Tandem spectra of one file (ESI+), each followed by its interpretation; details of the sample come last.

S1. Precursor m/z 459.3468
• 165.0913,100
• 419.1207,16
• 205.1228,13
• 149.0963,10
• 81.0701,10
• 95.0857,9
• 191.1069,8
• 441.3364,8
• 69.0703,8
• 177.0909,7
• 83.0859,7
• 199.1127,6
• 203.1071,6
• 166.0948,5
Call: The ion is C29H47O4+. Estimated probability 1.00. tR 470 s.
Peak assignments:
441.3364 C29H45O3+
205.1228 C13H17O2+
203.1071 C13H15O2+
199.1127 C14H15O+
191.1069 C12H15O2+
177.0909 C11H13O2+
165.0913 C10H13O2+
149.0963 C10H13O+
95.0857 C7H11+
83.0859 C6H11+
81.0701 C6H9+
69.0703 C5H9+

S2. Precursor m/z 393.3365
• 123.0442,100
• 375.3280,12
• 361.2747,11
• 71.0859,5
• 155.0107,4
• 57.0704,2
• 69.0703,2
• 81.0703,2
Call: C25H45O3+; most likely C25H44O3 as [M+H]+. No structure assigned. Estimated probability 0.98. tR 466 s.
Peak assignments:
375.3280 C25H43O2+
123.0442 C7H7O2+
71.0859 C5H11+
Structure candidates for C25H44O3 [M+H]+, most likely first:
5-(2-hydroxynonadecyl)benzene-1,3-diol, CCCCCCCCCCCCCCCCCC(O)Cc1cc(O)cc(O)c1 (in silico) 0.10
something else 0.90

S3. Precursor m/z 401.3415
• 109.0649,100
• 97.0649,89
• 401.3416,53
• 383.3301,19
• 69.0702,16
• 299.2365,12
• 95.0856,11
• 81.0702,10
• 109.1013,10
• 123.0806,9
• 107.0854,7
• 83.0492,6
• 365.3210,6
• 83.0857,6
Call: C27H45O2+; most likely C27H44O2 as [M+H]+. No structure assigned. Likely class: Steroids and steroid derivatives. Estimated probability 0.97. tR 473 s.
Peak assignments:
401.3416 C27H45O2+ (precursor)
383.3301 C27H43O+
365.3210 C27H41+
299.2365 C21H31O+
123.0806 C8H11O+
109.1013 C8H13+
109.0649 C7H9O+
107.0854 C8H11+
97.0649 C6H9O+
95.0856 C7H11+
83.0857 C6H11+
83.0492 C5H7O+
81.0702 C6H9+
69.0702 C5H9+
Structure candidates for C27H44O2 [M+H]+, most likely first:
CC(C)CC(O)CC(C)C1CCC2C3CCC4=CC(=O)CCC4(C)C3CCC12C 0.18
3-oxocholest-4-en-26-ol, CC(CO)CCCC(C)C1CCC2C3CCC4=CC(=O)CCC4(C)C3CCC12C 0.16
25-Hydroxycholest-4-en-3-one, CC(CCCC(C)(C)O)C1CCC2C3CCC4=CC(=O)CCC4(C)C3CCC12C 0.07
CC(C)CCC(O)C(C)C1CCC2C3CCC4=CC(=O)CCC4(C)C3CCC12C 0.05
CC(C)C(O)CCC(C)C1CCC2C3CCC4=CC(=O)CCC4(C)C3CCC12C (in silico) 0.03
something else 0.51

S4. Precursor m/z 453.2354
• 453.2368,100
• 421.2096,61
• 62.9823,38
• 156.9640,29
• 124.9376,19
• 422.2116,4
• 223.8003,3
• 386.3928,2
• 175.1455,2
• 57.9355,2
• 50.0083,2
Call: No confident match or formula. tR 492 s.

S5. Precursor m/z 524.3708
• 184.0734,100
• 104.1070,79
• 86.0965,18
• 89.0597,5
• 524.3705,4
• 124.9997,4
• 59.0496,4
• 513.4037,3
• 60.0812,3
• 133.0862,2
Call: [M+H]+ of LPC 18:0, C26H54NO7P (rule-based lipid annotation). tR 464 s.
Peak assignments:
524.3705 C26H55NO7P+ (precursor)
184.0734 C5H15NO4P+
104.1070 C5H14NO+
86.0965 C5H12N+

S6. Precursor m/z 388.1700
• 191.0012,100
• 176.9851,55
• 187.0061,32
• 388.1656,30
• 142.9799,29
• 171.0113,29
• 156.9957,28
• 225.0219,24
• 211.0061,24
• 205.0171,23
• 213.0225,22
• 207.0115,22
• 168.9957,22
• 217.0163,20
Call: No confident match or formula. tR 463 s.

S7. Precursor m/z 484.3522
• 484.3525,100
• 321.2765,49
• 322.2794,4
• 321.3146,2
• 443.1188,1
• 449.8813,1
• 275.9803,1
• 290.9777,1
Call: No annotation. tR 469 s.

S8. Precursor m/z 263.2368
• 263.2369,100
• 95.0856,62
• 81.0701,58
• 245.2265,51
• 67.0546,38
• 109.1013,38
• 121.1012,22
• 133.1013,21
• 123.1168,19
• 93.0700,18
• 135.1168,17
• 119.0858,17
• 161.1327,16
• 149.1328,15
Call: The ion is C18H31O+. Estimated probability 1.00. tR 479 s.
Peak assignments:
263.2369 C18H31O+ (precursor)
245.2265 C18H29+
161.1327 C12H17+
149.1328 C11H17+
135.1168 C10H15+
133.1013 C10H13+
123.1168 C9H15+
121.1012 C9H13+
119.0858 C9H11+
109.1013 C8H13+
95.0856 C7H11+
93.0700 C7H9+
81.0701 C6H9+
67.0546 C5H7+

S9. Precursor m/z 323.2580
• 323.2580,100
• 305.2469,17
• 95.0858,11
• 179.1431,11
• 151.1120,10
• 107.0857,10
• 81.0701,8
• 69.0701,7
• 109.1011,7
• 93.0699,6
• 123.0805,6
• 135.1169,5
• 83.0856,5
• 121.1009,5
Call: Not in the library, but it fragments like FA 18:3;O offset by +28.0313 = +C2H4. Formula C20H34O3, [M+H]+. The link is tentative. tR 476 s.
Peak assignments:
323.2580 C20H35O3+ (precursor)
305.2469 C20H33O2+
179.1431 C12H19O+
151.1120 C10H15O+
135.1169 C10H15+
123.0805 C8H11O+
121.1009 C9H13+
109.1011 C8H13+
107.0857 C8H11+
95.0858 C7H11+
93.0699 C7H9+
83.0856 C6H11+
81.0701 C6H9+
69.0701 C5H9+

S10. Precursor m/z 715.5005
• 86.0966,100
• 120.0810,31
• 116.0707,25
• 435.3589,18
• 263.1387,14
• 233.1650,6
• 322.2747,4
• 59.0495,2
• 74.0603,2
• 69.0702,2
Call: C40H67N4O7+; most likely C40H66N4O7 as [M+H]+. No structure assigned. Likely class: Polypeptides. Estimated probability 0.94. tR 470 s.
Peak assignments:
435.3589 C26H47N2O3+
322.2747 C20H36NO2+
263.1387 C14H19N2O3+
233.1650 C14H21N2O+
120.0810 C8H10N+
116.0707 C5H10NO2+
86.0966 C5H12N+

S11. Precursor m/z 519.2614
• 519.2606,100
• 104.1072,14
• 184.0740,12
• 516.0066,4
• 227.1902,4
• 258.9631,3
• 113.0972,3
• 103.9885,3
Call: Not annotated. tR 492 s.

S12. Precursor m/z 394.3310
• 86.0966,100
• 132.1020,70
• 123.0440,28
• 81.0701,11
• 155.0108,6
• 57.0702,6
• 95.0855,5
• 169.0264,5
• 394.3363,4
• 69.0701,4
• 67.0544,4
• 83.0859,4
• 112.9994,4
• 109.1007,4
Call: Tentative: FA 18:2 amide of leucine (C24H43NO3, [M+H]+). tR 472 s.
Peak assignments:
394.3363 C24H44NO3+ (precursor)
132.1020 C6H14NO2+
123.0440 C7H7O2+
109.1007 C8H13+
95.0855 C7H11+
86.0966 C5H12N+
83.0859 C6H11+
81.0701 C6H9+
69.0701 C5H9+
67.0544 C5H7+

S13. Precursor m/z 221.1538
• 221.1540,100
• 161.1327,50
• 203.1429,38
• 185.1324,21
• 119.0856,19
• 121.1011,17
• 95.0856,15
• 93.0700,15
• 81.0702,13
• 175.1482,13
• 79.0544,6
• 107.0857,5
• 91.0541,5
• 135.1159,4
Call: C14H21O2+; most likely C14H20O2 as [M+H]+. No structure assigned. Estimated probability 0.83. tR 468 s.
Peak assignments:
221.1540 C14H21O2+ (precursor)
203.1429 C14H19O+
185.1324 C14H17+
175.1482 C13H19+
161.1327 C12H17+
121.1011 C9H13+
119.0856 C9H11+
107.0857 C8H11+
95.0856 C7H11+
93.0700 C7H9+
91.0541 C7H7+
81.0702 C6H9+
79.0544 C6H7+

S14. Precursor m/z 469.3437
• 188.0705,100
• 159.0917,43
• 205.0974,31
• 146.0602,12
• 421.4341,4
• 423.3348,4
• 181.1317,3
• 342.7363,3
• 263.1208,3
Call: C29H45N2O3+; most likely C29H44N2O3 as [M+H]+. No structure assigned. Likely class: Carboxylic acids and derivatives. Estimated probability 0.98. tR 480 s.
Peak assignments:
205.0974 C11H13N2O2+
188.0705 C11H10NO2+
159.0917 C10H11N2+
146.0602 C9H8NO+

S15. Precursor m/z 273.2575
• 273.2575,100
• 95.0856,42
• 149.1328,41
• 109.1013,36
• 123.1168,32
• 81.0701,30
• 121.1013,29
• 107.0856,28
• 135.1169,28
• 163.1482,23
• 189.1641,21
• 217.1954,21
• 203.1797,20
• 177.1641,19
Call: The ion is C20H33+. Estimated probability 1.00. tR 481 s.
Peak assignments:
273.2575 C20H33+ (precursor)
217.1954 C16H25+
203.1797 C15H23+
189.1641 C14H21+
177.1641 C13H21+
163.1482 C12H19+
149.1328 C11H17+
135.1169 C10H15+
123.1168 C9H15+
121.1013 C9H13+
109.1013 C8H13+
107.0856 C8H11+
95.0856 C7H11+
81.0701 C6H9+

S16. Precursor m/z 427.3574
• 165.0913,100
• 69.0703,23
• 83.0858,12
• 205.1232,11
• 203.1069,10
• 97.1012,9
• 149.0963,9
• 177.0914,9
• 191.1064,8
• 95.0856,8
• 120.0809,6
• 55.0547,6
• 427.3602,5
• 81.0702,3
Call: C29H47O2+; most likely C29H46O2 as [M+H]+. No structure assigned. Estimated probability 0.85. tR 480 s.
Peak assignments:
427.3602 C29H47O2+ (precursor)
205.1232 C13H17O2+
203.1069 C13H15O2+
191.1064 C12H15O2+
177.0914 C11H13O2+
165.0913 C10H13O2+
149.0963 C10H13O+
97.1012 C7H13+
95.0856 C7H11+
83.0858 C6H11+
69.0703 C5H9+
55.0547 C4H7+
Structure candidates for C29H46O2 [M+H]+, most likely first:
CC(C)=CCCC(C)=CCCC(C)CCCC1(C)CCc2c(C)c(O)c(C)c(C)c2O1 0.49
something else 0.51

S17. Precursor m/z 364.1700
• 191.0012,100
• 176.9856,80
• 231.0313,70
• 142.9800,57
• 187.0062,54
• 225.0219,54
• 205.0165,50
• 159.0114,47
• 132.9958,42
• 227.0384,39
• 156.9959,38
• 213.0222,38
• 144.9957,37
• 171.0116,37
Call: Not annotated. tR 468 s.

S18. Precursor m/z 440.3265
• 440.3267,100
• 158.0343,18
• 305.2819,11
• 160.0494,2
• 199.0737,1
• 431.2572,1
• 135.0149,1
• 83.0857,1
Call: Unassigned. tR 488 s.

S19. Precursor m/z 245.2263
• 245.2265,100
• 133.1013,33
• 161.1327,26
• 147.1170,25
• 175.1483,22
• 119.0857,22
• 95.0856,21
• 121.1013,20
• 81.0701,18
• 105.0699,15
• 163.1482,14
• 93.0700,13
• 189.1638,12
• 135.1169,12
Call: The ion is C18H29+. Estimated probability 1.00. tR 471 s.
Peak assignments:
245.2265 C18H29+ (precursor)
189.1638 C14H21+
175.1483 C13H19+
163.1482 C12H19+
161.1327 C12H17+
147.1170 C11H15+
135.1169 C10H15+
133.1013 C10H13+
121.1013 C9H13+
119.0857 C9H11+
105.0699 C8H9+
95.0856 C7H11+
93.0700 C7H9+
81.0701 C6H9+

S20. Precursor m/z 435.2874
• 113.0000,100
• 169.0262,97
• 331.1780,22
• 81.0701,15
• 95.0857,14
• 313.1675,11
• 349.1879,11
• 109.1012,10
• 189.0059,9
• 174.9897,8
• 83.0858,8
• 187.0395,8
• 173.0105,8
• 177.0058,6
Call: C22H44O6P+; most likely C22H43O6P as [M+H]+. No structure assigned. Estimated probability 0.94. tR 491 s.
Peak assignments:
169.0262 C4H10O5P+
113.0000 CH6O4P+
109.1012 C8H13+
95.0857 C7H11+
83.0858 C6H11+
81.0701 C6H9+
Structure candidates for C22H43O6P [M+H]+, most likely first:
CCCCCCCCC=CCCCCCCC=COCC(O)COP(=O)(O)OC (in silico) 0.15
something else 0.85

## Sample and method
Source: Mus musculus
Acquired on: Q Exactive
This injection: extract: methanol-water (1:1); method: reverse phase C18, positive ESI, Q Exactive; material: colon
Project: ABX 3D Mouse Plates 1-16
Keywords: 3DMouse
